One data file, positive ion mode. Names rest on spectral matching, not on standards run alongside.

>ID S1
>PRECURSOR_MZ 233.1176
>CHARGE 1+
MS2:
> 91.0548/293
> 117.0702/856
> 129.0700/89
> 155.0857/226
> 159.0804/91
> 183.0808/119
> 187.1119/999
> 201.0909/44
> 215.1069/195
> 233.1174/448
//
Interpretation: [M+H]+ of Dihydrokavain (C14H16O3); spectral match. COC1=CC(=O)OC(CCc2ccccc2)C1. Elutes at 18.7 min.
Peaks: 91.0548 C7H7+ benzyl/tropylium; 117.0702 C9H9+ (loss of C5H8O3); 129.0700 C10H9+ (loss of C4H8O3); 155.0857 C12H11+ (loss of C2H6O3); 159.0804 C11H11O+ (loss of C3H6O2); 183.0808 C13H11O+ (loss of CH6O2); 187.1119 C13H15O+ (loss of CH2O2); 201.0909 C13H13O2+ (loss of CH4O); 215.1069 C14H15O2+ (loss of H2O); 233.1174 precursor

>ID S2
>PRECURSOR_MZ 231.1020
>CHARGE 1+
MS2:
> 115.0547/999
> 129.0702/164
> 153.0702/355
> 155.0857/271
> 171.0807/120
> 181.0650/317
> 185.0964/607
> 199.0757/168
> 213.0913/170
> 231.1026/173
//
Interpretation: Level 2: Kawain | C14H14O3 | [M+H]+ | COC1=CC(=O)OC(C=Cc2ccccc2)C1. Elutes at 18.0 min.
Peaks: 115.0547 C9H7+ (loss of C5H8O3); 129.0702 C10H9+ (loss of C4H6O3); 153.0702 C12H9+ (loss of C2H6O3); 155.0857 C12H11+ (loss of C2H4O3); 171.0807 C12H11O+ (loss of C2H4O2); 181.0650 C13H9O+ (loss of CH6O2); 185.0964 C13H13O+ (loss of CH2O2); 199.0757 C13H11O2+ (loss of CH4O); 213.0913 C14H13O2+ (loss of H2O); 231.1026 precursor

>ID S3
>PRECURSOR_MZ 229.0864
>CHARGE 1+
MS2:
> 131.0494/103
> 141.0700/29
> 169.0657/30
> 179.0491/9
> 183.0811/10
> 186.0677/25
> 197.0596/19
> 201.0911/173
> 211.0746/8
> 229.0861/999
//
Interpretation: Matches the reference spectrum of Desmethoxyyangonin. Formula C14H12O3, ion [M+H]+, structure COc1cc(C=Cc2ccccc2)oc(=O)c1. Class: Phenylpropanoids and polyketides / Kavalactones. Elutes at 18.4 min.
Peaks: 131.0494 C9H7O+ (loss of C5H6O2); 141.0700 C11H9+ (loss of C3H4O3); 169.0657 C12H9O+ (loss of C2H4O2); 179.0491 C13H7O+ (loss of CH6O2); 183.0811 C13H11O+ (loss of CH2O2); 186.0677 C12H10O2+•; 197.0596 C13H9O2+ (loss of CH4O); 201.0911 C13H13O2+ (loss of CO); 229.0861 precursor

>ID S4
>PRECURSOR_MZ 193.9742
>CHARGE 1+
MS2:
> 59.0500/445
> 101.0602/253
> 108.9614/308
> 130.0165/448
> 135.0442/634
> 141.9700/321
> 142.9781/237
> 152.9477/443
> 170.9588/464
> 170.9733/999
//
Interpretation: No confident match or formula. Elutes at 18.2 min.

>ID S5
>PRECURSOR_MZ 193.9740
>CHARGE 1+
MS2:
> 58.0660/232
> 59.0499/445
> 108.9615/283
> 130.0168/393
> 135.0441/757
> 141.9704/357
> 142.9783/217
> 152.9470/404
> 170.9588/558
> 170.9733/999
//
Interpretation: No confident match or formula. Elutes at 18.1 min.

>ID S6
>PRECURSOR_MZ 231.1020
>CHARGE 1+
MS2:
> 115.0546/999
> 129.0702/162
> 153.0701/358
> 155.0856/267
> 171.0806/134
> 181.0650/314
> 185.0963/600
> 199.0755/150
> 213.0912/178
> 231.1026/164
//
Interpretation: [M+H]+ of Kawain (C14H14O3); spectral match. COC1=CC(=O)OC(C=Cc2ccccc2)C1. Elutes at 18.5 min.
Peaks: 115.0546 C9H7+ (loss of C5H8O3); 129.0702 C10H9+ (loss of C4H6O3); 153.0701 C12H9+ (loss of C2H6O3); 155.0856 C12H11+ (loss of C2H4O3); 171.0806 C12H11O+ (loss of C2H4O2); 181.0650 C13H9O+ (loss of CH6O2); 185.0963 C13H13O+ (loss of CH2O2); 199.0755 C13H11O2+ (loss of CH4O); 213.0912 C14H13O2+ (loss of H2O); 231.1026 precursor

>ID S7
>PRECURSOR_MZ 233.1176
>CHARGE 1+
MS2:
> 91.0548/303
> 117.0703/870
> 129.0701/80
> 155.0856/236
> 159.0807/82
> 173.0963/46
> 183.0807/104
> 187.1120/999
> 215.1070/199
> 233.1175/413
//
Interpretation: Putatively Dihydrokavain (C14H16O3, [M+H]+): COC1=CC(=O)OC(CCc2ccccc2)C1. Elutes at 18.2 min.
Peaks: 91.0548 C7H7+ benzyl/tropylium; 117.0703 C9H9+ (loss of C5H8O3); 129.0701 C10H9+ (loss of C4H8O3); 155.0856 C12H11+ (loss of C2H6O3); 159.0807 C11H11O+ (loss of C3H6O2); 173.0963 C12H13O+ (loss of C2H4O2); 183.0807 C13H11O+ (loss of CH6O2); 187.1120 C13H15O+ (loss of CH2O2); 215.1070 C14H15O2+ (loss of H2O); 233.1175 precursor

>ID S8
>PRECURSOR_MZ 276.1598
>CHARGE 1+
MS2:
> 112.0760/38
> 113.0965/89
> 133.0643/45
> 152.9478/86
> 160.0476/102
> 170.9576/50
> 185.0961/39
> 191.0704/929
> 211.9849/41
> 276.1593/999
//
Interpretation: The ion is C16H22NO3+. Estimated probability 0.92. Elutes at 18.4 min.
Peaks: 112.0760 C6H10NO+ (loss of C10H12O2); 113.0965 C7H13O+ (loss of C9H9NO2); 133.0643 C9H9O+ (loss of C7H13NO2); 185.0961 C13H13O+ (loss of C3H9NO2); 191.0704 C11H11O3+ (loss of C5H11N); 276.1593 precursor

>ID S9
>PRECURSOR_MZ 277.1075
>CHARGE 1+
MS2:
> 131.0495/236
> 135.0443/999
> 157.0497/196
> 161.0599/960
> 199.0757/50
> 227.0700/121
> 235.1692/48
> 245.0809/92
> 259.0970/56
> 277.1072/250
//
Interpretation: Neutral formula C15H16O5 ([M+H]+); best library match 7,8-dihydromethysticin, SMILES COC1=CC(=O)OC(CCc2ccc3c(c2)OCO3)C1. (Phenylpropanoids and polyketides > Kavalactones). Elutes at 18.5 min.
Peaks: 131.0495 C9H7O+ (loss of C6H10O4); 135.0443 C8H7O2+ methylenedioxybenzyl or methoxybenzoyl; 161.0599 C10H9O2+ (loss of C5H8O3); 199.0757 C13H11O2+ (loss of C2H6O3); 227.0700 C14H11O3+ (loss of CH6O2); 245.0809 C14H13O4+ (loss of CH4O); 259.0970 C15H15O4+ (loss of H2O); 277.1072 precursor

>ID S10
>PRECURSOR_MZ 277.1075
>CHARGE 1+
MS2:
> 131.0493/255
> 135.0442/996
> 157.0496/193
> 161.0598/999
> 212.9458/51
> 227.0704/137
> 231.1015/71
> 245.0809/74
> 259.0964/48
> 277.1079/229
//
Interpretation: C15H16O5, seen as [M+H]+. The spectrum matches 7,8-dihydromethysticin, COC1=CC(=O)OC(CCc2ccc3c(c2)OCO3)C1 (MSI level 2). Elutes at 18.0 min.
Peaks: 131.0493 C9H7O+ (loss of C6H10O4); 135.0442 C8H7O2+ methylenedioxybenzyl or methoxybenzoyl; 161.0598 C10H9O2+ (loss of C5H8O3); 227.0704 C14H11O3+ (loss of CH6O2); 231.1015 C14H15O3+ (loss of CH2O2); 245.0809 C14H13O4+ (loss of CH4O); 259.0964 C15H15O4+ (loss of H2O); 277.1079 precursor

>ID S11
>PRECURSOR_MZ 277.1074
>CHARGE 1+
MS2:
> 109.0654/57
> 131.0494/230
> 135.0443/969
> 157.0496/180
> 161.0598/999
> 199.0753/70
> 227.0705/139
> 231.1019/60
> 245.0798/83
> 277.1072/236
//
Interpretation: [M+H]+, C15H16O5, c1cc(CCC2CC(OC)=CC(=O)O2)cc2c1OCO2, 7,8-dihydromethysticin [level 2]. Class: Phenylpropanoids and polyketides > Kavalactones. Elutes at 18.8 min.
Peaks: 109.0654 C7H9O+ (loss of C8H8O4); 131.0494 C9H7O+ (loss of C6H10O4); 135.0443 C8H7O2+ methylenedioxybenzyl or methoxybenzoyl; 161.0598 C10H9O2+ (loss of C5H8O3); 199.0753 C13H11O2+ (loss of C2H6O3); 227.0705 C14H11O3+ (loss of CH6O2); 231.1019 C14H15O3+ (loss of CH2O2); 277.1072 precursor

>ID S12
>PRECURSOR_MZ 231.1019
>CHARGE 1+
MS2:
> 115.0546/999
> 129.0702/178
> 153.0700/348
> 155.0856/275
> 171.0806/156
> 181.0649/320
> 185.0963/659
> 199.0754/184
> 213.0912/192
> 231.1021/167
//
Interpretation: [M+H]+, C14H14O3, COC1=CC(=O)OC(C=Cc2ccccc2)C1, Kawain [level 2]. Belongs to Phenylpropanoids and polyketides / Kavalactones. Elutes at 18.7 min.
Peaks: 115.0546 C9H7+ (loss of C5H8O3); 129.0702 C10H9+ (loss of C4H6O3); 153.0700 C12H9+ (loss of C2H6O3); 155.0856 C12H11+ (loss of C2H4O3); 171.0806 C12H11O+ (loss of C2H4O2); 181.0649 C13H9O+ (loss of CH6O2); 185.0963 C13H13O+ (loss of CH2O2); 199.0754 C13H11O2+ (loss of CH4O); 213.0912 C14H13O2+ (loss of H2O); 231.1021 precursor

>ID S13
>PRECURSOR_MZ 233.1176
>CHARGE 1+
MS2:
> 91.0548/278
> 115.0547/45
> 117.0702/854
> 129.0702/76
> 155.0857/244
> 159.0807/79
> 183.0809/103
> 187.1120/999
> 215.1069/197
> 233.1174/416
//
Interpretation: Neutral formula C14H16O3 ([M+H]+); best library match Dihydrokavain, SMILES COC1=CC(=O)OC(CCc2ccccc2)C1. Compound class: Phenylpropanoids and polyketides / Kavalactones. Elutes at 18.5 min.
Peaks: 91.0548 C7H7+ benzyl/tropylium; 115.0547 C9H7+ (loss of C5H10O3); 117.0702 C9H9+ (loss of C5H8O3); 129.0702 C10H9+ (loss of C4H8O3); 155.0857 C12H11+ (loss of C2H6O3); 159.0807 C11H11O+ (loss of C3H6O2); 183.0809 C13H11O+ (loss of CH6O2); 187.1120 C13H15O+ (loss of CH2O2); 215.1069 C14H15O2+ (loss of H2O); 233.1174 precursor

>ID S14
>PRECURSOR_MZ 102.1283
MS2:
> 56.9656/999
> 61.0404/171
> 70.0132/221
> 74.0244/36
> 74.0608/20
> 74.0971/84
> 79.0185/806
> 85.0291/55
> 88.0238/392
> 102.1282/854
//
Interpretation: Unassigned. Elutes at 18.4 min.

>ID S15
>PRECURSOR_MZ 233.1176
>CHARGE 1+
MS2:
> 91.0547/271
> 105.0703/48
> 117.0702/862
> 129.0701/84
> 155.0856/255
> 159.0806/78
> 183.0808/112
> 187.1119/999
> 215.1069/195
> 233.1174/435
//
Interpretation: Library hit: Dihydrokavain; C14H16O3; [M+H]+; C1(=O)C=C(OC)CC(CCc2ccccc2)O1. Compound class: Kavalactones. Elutes at 18.4 min.
Peaks: 91.0547 C7H7+ benzyl/tropylium; 105.0703 C8H9+ from *CCc1ccccc1; 117.0702 C9H9+ (loss of C5H8O3); 129.0701 C10H9+ (loss of C4H8O3); 155.0856 C12H11+ (loss of C2H6O3); 159.0806 C11H11O+ (loss of C3H6O2); 183.0808 C13H11O+ (loss of CH6O2); 187.1119 C13H15O+ (loss of CH2O2); 215.1069 C14H15O2+ (loss of H2O); 233.1174 precursor

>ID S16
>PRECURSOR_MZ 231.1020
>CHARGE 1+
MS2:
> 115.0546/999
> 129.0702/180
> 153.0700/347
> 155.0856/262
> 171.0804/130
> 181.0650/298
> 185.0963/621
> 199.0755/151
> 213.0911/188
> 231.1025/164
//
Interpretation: Kawain, C14H14O3, [M+H]+, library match (level 2). SMILES c1ccccc1C=CC1CC(OC)=CC(=O)O1. Elutes at 18.8 min.
Peaks: 115.0546 C9H7+ (loss of C5H8O3); 129.0702 C10H9+ (loss of C4H6O3); 153.0700 C12H9+ (loss of C2H6O3); 155.0856 C12H11+ (loss of C2H4O3); 171.0804 C12H11O+ (loss of C2H4O2); 181.0650 C13H9O+ (loss of CH6O2); 185.0963 C13H13O+ (loss of CH2O2); 199.0755 C13H11O2+ (loss of CH4O); 213.0911 C14H13O2+ (loss of H2O); 231.1025 precursor

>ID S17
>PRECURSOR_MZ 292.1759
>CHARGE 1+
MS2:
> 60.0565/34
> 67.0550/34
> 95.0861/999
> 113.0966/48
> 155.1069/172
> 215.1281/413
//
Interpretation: Likely formula C13H22O6 ([M+NH4]+, ion C13H26NO6+). Likely class: Carboxylic acids and derivatives. Estimated probability 1.00. Elutes at 18.2 min.
Peaks: 95.0861 C7H11+ (loss of C6H15NO6); 113.0966 C7H13O+ (loss of C6H13NO5); 155.1069 C9H15O2+ (loss of C4H11NO4); 215.1281 C11H19O4+ (loss of C2H7NO2)

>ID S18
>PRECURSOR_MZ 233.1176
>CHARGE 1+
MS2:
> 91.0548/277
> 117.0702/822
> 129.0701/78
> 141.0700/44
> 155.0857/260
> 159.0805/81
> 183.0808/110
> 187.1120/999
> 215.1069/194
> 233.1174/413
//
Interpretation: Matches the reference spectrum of Dihydrokavain. Formula C14H16O3, ion [M+H]+, structure COC1=CC(=O)OC(CCc2ccccc2)C1. Belongs to Phenylpropanoids and polyketides > Kavalactones. Elutes at 18.1 min.
Peaks: 91.0548 C7H7+ benzyl/tropylium; 117.0702 C9H9+ (loss of C5H8O3); 129.0701 C10H9+ (loss of C4H8O3); 141.0700 C11H9+ (loss of C3H8O3); 155.0857 C12H11+ (loss of C2H6O3); 159.0805 C11H11O+ (loss of C3H6O2); 183.0808 C13H11O+ (loss of CH6O2); 187.1120 C13H15O+ (loss of CH2O2); 215.1069 C14H15O2+ (loss of H2O); 233.1174 precursor

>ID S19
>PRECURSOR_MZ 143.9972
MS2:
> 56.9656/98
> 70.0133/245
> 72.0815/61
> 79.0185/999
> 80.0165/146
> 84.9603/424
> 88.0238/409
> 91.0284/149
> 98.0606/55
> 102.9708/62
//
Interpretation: Not annotated. Elutes at 18.0 min.

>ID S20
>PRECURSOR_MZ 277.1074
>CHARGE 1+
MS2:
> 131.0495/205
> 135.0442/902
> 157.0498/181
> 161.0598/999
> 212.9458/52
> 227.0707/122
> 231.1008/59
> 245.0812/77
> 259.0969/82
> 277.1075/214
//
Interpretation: C15H16O5, seen as [M+H]+. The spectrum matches 7,8-dihydromethysticin, COC1=CC(=O)OC(CCc2ccc3c(c2)OCO3)C1 (MSI level 2). Elutes at 18.2 min.
Peaks: 131.0495 C9H7O+ (loss of C6H10O4); 135.0442 C8H7O2+ methylenedioxybenzyl or methoxybenzoyl; 161.0598 C10H9O2+ (loss of C5H8O3); 227.0707 C14H11O3+ (loss of CH6O2); 245.0812 C14H13O4+ (loss of CH4O); 259.0969 C15H15O4+ (loss of H2O); 277.1075 precursor

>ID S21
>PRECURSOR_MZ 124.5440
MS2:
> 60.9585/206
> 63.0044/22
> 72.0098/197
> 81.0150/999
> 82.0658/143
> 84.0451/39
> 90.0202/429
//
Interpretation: No confident match or formula. Elutes at 18.6 min.

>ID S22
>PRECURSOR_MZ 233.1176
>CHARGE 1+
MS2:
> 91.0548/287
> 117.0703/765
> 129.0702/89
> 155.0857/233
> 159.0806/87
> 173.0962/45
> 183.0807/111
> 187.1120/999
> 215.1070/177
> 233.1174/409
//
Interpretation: C14H16O3, seen as [M+H]+. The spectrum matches Dihydrokavain, COC1=CC(=O)OC(CCc2ccccc2)C1 (MSI level 2). Belongs to Phenylpropanoids and polyketides > Kavalactones. Elutes at 18.0 min.
Peaks: 91.0548 C7H7+ benzyl/tropylium; 117.0703 C9H9+ (loss of C5H8O3); 129.0702 C10H9+ (loss of C4H8O3); 155.0857 C12H11+ (loss of C2H6O3); 159.0806 C11H11O+ (loss of C3H6O2); 173.0962 C12H13O+ (loss of C2H4O2); 183.0807 C13H11O+ (loss of CH6O2); 187.1120 C13H15O+ (loss of CH2O2); 215.1070 C14H15O2+ (loss of H2O); 233.1174 precursor

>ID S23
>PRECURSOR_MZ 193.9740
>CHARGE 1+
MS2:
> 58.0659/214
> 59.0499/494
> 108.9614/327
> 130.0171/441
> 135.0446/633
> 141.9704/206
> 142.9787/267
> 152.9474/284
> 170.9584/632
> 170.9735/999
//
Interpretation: No annotation. Elutes at 18.3 min.

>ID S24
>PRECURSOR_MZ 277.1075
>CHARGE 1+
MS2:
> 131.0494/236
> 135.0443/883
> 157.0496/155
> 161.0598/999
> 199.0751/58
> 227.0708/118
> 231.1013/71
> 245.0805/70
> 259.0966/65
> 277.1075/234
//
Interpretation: 7,8-dihydromethysticin, C15H16O5, [M+H]+, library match (level 2). SMILES COC1=CC(=O)OC(CCc2ccc3c(c2)OCO3)C1. Elutes at 18.7 min.
Peaks: 131.0494 C9H7O+ (loss of C6H10O4); 135.0443 C8H7O2+ methylenedioxybenzyl or methoxybenzoyl; 161.0598 C10H9O2+ (loss of C5H8O3); 199.0751 C13H11O2+ (loss of C2H6O3); 227.0708 C14H11O3+ (loss of CH6O2); 231.1013 C14H15O3+ (loss of CH2O2); 245.0805 C14H13O4+ (loss of CH4O); 259.0966 C15H15O4+ (loss of H2O); 277.1075 precursor

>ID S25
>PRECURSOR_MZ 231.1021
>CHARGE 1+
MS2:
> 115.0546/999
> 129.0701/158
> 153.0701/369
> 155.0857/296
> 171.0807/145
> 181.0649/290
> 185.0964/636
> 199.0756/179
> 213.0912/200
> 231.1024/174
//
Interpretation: Neutral formula C14H14O3 ([M+H]+); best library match Kawain, SMILES COC1=CC(=O)OC(C=Cc2ccccc2)C1. Elutes at 18.6 min.
Peaks: 115.0546 C9H7+ (loss of C5H8O3); 129.0701 C10H9+ (loss of C4H6O3); 153.0701 C12H9+ (loss of C2H6O3); 155.0857 C12H11+ (loss of C2H4O3); 171.0807 C12H11O+ (loss of C2H4O2); 181.0649 C13H9O+ (loss of CH6O2); 185.0964 C13H13O+ (loss of CH2O2); 199.0756 C13H11O2+ (loss of CH4O); 213.0912 C14H13O2+ (loss of H2O); 231.1024 precursor

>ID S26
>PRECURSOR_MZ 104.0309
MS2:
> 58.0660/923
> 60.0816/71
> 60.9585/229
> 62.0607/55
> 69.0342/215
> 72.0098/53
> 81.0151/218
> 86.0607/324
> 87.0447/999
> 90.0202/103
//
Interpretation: Unknown. Elutes at 18.6 min.

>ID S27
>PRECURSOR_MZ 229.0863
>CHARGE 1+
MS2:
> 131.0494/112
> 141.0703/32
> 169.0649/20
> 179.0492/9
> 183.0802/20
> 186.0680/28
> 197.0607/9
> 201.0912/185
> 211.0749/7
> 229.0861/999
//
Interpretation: Neutral formula C14H12O3 ([M+H]+); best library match Desmethoxyyangonin, SMILES COc1cc(C=Cc2ccccc2)oc(=O)c1. Elutes at 18.3 min.
Peaks: 131.0494 C9H7O+ (loss of C5H6O2); 141.0703 C11H9+ (loss of C3H4O3); 169.0649 C12H9O+ (loss of C2H4O2); 179.0492 C13H7O+ (loss of CH6O2); 183.0802 C13H11O+ (loss of CH2O2); 186.0680 C12H10O2+•; 197.0607 C13H9O2+ (loss of CH4O); 201.0912 C13H13O2+ (loss of CO); 211.0749 C14H11O2+ (loss of H2O); 229.0861 precursor

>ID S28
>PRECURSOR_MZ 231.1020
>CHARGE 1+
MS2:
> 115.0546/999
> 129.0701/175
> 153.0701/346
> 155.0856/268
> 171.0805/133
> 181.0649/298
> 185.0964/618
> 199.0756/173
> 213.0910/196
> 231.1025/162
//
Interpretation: Kawain, C14H14O3, [M+H]+, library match (level 2). SMILES COC1=CC(=O)OC(C=Cc2ccccc2)C1. Elutes at 18.5 min.
Peaks: 115.0546 C9H7+ (loss of C5H8O3); 129.0701 C10H9+ (loss of C4H6O3); 153.0701 C12H9+ (loss of C2H6O3); 155.0856 C12H11+ (loss of C2H4O3); 171.0805 C12H11O+ (loss of C2H4O2); 181.0649 C13H9O+ (loss of CH6O2); 185.0964 C13H13O+ (loss of CH2O2); 199.0756 C13H11O2+ (loss of CH4O); 213.0910 C14H13O2+ (loss of H2O); 231.1025 precursor

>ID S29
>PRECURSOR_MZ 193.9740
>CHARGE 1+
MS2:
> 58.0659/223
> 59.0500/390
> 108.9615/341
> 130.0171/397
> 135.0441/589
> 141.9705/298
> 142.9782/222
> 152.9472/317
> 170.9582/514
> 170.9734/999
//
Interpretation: Not annotated. Elutes at 18.8 min.

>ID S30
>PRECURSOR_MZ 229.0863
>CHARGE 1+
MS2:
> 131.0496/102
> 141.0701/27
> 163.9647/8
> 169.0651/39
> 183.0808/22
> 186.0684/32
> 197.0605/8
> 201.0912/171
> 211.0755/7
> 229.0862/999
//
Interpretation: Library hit: Desmethoxyyangonin; C14H12O3; [M+H]+; COc1cc(C=Cc2ccccc2)oc(=O)c1. Belongs to Kavalactones. Elutes at 18.1 min.
Peaks: 131.0496 C9H7O+ (loss of C5H6O2); 141.0701 C11H9+ (loss of C3H4O3); 169.0651 C12H9O+ (loss of C2H4O2); 183.0808 C13H11O+ (loss of CH2O2); 186.0684 C12H10O2+•; 197.0605 C13H9O2+ (loss of CH4O); 201.0912 C13H13O2+ (loss of CO); 211.0755 C14H11O2+ (loss of H2O); 229.0862 precursor

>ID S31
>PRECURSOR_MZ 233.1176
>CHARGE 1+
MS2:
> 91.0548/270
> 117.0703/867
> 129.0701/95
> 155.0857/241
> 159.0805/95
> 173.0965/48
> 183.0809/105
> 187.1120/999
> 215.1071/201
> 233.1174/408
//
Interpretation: Dihydrokavain, C14H16O3, [M+H]+, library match (level 2). SMILES COC1=CC(=O)OC(CCc2ccccc2)C1. Class: Kavalactones. Elutes at 18.6 min.
Peaks: 91.0548 C7H7+ benzyl/tropylium; 117.0703 C9H9+ (loss of C5H8O3); 129.0701 C10H9+ (loss of C4H8O3); 155.0857 C12H11+ (loss of C2H6O3); 159.0805 C11H11O+ (loss of C3H6O2); 173.0965 C12H13O+ (loss of C2H4O2); 183.0809 C13H11O+ (loss of CH6O2); 187.1120 C13H15O+ (loss of CH2O2); 215.1071 C14H15O2+ (loss of H2O); 233.1174 precursor

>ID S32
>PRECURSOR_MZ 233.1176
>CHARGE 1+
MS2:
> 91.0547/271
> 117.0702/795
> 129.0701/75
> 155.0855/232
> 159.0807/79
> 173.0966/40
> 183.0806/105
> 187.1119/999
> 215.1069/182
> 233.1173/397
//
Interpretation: [M+H]+ of Dihydrokavain (C14H16O3); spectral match. COC1=CC(=O)OC(CCc2ccccc2)C1. Elutes at 18.8 min.
Peaks: 91.0547 C7H7+ benzyl/tropylium; 117.0702 C9H9+ (loss of C5H8O3); 129.0701 C10H9+ (loss of C4H8O3); 155.0855 C12H11+ (loss of C2H6O3); 159.0807 C11H11O+ (loss of C3H6O2); 173.0966 C12H13O+ (loss of C2H4O2); 183.0806 C13H11O+ (loss of CH6O2); 187.1119 C13H15O+ (loss of CH2O2); 215.1069 C14H15O2+ (loss of H2O); 233.1173 precursor

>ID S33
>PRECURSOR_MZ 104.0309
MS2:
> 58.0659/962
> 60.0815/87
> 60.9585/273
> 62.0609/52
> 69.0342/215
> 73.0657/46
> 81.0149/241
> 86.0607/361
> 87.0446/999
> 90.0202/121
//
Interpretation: Unknown. Elutes at 18.5 min.

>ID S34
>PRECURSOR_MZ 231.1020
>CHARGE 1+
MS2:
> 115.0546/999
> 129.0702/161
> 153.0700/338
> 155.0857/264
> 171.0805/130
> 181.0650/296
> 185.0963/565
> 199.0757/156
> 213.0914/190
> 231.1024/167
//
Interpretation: Putatively Kawain (C14H14O3, [M+H]+): C(=CC1CC(OC)=CC(=O)O1)c1ccccc1. Belongs to Kavalactones. Elutes at 18.1 min.
Peaks: 115.0546 C9H7+ (loss of C5H8O3); 129.0702 C10H9+ (loss of C4H6O3); 153.0700 C12H9+ (loss of C2H6O3); 155.0857 C12H11+ (loss of C2H4O3); 171.0805 C12H11O+ (loss of C2H4O2); 181.0650 C13H9O+ (loss of CH6O2); 185.0963 C13H13O+ (loss of CH2O2); 199.0757 C13H11O2+ (loss of CH4O); 213.0914 C14H13O2+ (loss of H2O); 231.1024 precursor

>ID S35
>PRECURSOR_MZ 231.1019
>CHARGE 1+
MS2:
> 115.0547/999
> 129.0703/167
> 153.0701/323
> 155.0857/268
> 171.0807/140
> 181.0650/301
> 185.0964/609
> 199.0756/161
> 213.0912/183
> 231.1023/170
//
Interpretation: C14H14O3, seen as [M+H]+. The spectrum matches Kawain, COC1=CC(=O)OC(C=Cc2ccccc2)C1 (MSI level 2). Elutes at 18.2 min.
Peaks: 115.0547 C9H7+ (loss of C5H8O3); 129.0703 C10H9+ (loss of C4H6O3); 153.0701 C12H9+ (loss of C2H6O3); 155.0857 C12H11+ (loss of C2H4O3); 171.0807 C12H11O+ (loss of C2H4O2); 181.0650 C13H9O+ (loss of CH6O2); 185.0964 C13H13O+ (loss of CH2O2); 199.0756 C13H11O2+ (loss of CH4O); 213.0912 C14H13O2+ (loss of H2O); 231.1023 precursor

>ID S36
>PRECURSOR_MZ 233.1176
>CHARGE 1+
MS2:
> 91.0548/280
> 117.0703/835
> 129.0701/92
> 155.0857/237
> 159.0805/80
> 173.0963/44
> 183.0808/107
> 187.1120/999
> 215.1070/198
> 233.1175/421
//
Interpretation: Putatively Dihydrokavain (C14H16O3, [M+H]+): COC1=CC(=O)OC(CCc2ccccc2)C1. Compound class: Phenylpropanoids and polyketides > Kavalactones. Elutes at 18.3 min.
Peaks: 91.0548 C7H7+ benzyl/tropylium; 117.0703 C9H9+ (loss of C5H8O3); 129.0701 C10H9+ (loss of C4H8O3); 155.0857 C12H11+ (loss of C2H6O3); 159.0805 C11H11O+ (loss of C3H6O2); 173.0963 C12H13O+ (loss of C2H4O2); 183.0808 C13H11O+ (loss of CH6O2); 187.1120 C13H15O+ (loss of CH2O2); 215.1070 C14H15O2+ (loss of H2O); 233.1175 precursor

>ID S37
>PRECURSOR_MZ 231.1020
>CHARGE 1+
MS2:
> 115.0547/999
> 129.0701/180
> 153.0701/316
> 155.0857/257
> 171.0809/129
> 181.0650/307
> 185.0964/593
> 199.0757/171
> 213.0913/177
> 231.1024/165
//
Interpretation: Kawain, C14H14O3, [M+H]+, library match (level 2). SMILES COC1=CC(=O)OC(C=Cc2ccccc2)C1. Elutes at 18.3 min.
Peaks: 115.0547 C9H7+ (loss of C5H8O3); 129.0701 C10H9+ (loss of C4H6O3); 153.0701 C12H9+ (loss of C2H6O3); 155.0857 C12H11+ (loss of C2H4O3); 171.0809 C12H11O+ (loss of C2H4O2); 181.0650 C13H9O+ (loss of CH6O2); 185.0964 C13H13O+ (loss of CH2O2); 199.0757 C13H11O2+ (loss of CH4O); 213.0913 C14H13O2+ (loss of H2O); 231.1024 precursor

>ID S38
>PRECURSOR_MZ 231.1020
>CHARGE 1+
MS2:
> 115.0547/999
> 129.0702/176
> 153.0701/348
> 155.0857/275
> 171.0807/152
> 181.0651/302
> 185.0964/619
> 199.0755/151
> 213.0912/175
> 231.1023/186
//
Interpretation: C14H14O3, seen as [M+H]+. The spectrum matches Kawain, COC1=CC(=O)OC(C=Cc2ccccc2)C1 (MSI level 2). Elutes at 18.4 min.
Peaks: 115.0547 C9H7+ (loss of C5H8O3); 129.0702 C10H9+ (loss of C4H6O3); 153.0701 C12H9+ (loss of C2H6O3); 155.0857 C12H11+ (loss of C2H4O3); 171.0807 C12H11O+ (loss of C2H4O2); 181.0651 C13H9O+ (loss of CH6O2); 185.0964 C13H13O+ (loss of CH2O2); 199.0755 C13H11O2+ (loss of CH4O); 213.0912 C14H13O2+ (loss of H2O); 231.1023 precursor

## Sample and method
Organism or sample type: Piper methysticum
Mass spectrometer: Q Exactive
Study design: Leaf and stem tissues of five Piper species were profiled by untargeted mass spectrometry to chemotype them. Two cultivars of Piper methysticum are included. The design compares plant organs and species.
Sample metadata: strain: Issa; material: leaf
Study: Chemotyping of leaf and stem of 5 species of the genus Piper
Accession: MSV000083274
